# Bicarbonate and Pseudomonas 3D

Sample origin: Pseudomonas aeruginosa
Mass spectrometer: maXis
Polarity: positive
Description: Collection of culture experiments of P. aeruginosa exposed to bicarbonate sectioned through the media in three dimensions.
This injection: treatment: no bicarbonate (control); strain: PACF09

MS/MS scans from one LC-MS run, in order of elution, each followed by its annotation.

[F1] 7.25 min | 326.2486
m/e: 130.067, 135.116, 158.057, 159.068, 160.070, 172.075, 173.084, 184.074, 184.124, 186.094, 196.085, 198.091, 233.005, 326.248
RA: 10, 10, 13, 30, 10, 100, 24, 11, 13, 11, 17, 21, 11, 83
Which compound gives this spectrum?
Ion formula C22H32NO+; adduct and structure open. Class: Quinolines and derivatives. Estimated probability 0.95.
Candidates for C22H31NO [M+H]+, with the chance of each: 2-[(Z)-dodec-7-enyl]-1-methylquinolin-4-one, CCCCC=CCCCCCCc1cc(=O)c2ccccc2n1C, p=0.09; 3-[(E)-dodec-1-enyl]-2-methyl-1H-quinolin-4-one, CCCCCCCCCCC=Cc1c(C)[nH]c2ccccc2c1=O, p=0.09; 2-[(Z)-dodec-5-enyl]-1-methylquinolin-4-one, CCCCCCC=CCCCCc1cc(=O)c2ccccc2n1C, p=0.07; 2-[(Z)-dodec-3-enyl]-1-methylquinolin-4-one, CCCCCCCCC=CCCc1cc(=O)c2ccccc2n1C, p=0.06; other, p=0.69

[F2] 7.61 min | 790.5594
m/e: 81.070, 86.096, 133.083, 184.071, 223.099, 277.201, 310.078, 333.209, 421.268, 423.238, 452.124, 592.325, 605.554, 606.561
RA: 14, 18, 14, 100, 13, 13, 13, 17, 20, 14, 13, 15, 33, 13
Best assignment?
Fragments are those of a phosphatidylserine. Mass fits PS 36:1, C42H80NO10P, as [M+H]+.

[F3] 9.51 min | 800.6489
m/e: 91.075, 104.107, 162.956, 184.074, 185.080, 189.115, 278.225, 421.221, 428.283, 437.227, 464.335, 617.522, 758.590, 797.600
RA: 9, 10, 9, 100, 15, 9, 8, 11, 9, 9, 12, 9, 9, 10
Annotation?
[M+H]+ of PC O-38:2, C46H90NO7P (rule-based lipid annotation).

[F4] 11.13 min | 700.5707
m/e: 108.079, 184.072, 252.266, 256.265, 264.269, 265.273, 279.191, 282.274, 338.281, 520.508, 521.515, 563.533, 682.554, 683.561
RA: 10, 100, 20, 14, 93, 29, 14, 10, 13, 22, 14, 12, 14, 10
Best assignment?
[M+H]+ of HexCer 18:1;O2/16:0, C40H77NO8 (rule-based lipid annotation).

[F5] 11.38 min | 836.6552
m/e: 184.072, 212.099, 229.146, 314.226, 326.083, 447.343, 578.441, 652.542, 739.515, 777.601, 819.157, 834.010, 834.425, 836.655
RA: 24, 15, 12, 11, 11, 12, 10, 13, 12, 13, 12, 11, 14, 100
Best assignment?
Precursor ion composition C49H91NO7P+; no structure assigned.

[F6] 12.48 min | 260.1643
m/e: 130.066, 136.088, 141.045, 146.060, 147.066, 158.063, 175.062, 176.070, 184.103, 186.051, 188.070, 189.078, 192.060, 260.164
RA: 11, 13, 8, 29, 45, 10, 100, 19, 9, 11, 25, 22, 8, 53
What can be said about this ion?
C16H22NO2+; most likely C16H21NO2 as [M+H]+. No structure assigned. Estimated probability 0.99.
Candidates for C16H21NO2 [M+H]+, with the chance of each: 2-heptyl-3-hydroxy-4(1H)-Quinolone, CCCCCCCc1nc2ccccc2c(O)c1O, p=0.31; 2-heptan-2-yl-3-hydroxy-1H-quinolin-4-one, CCCCCC(C)c1[nH]c2ccccc2c(=O)c1O, p=0.05; other, p=0.64
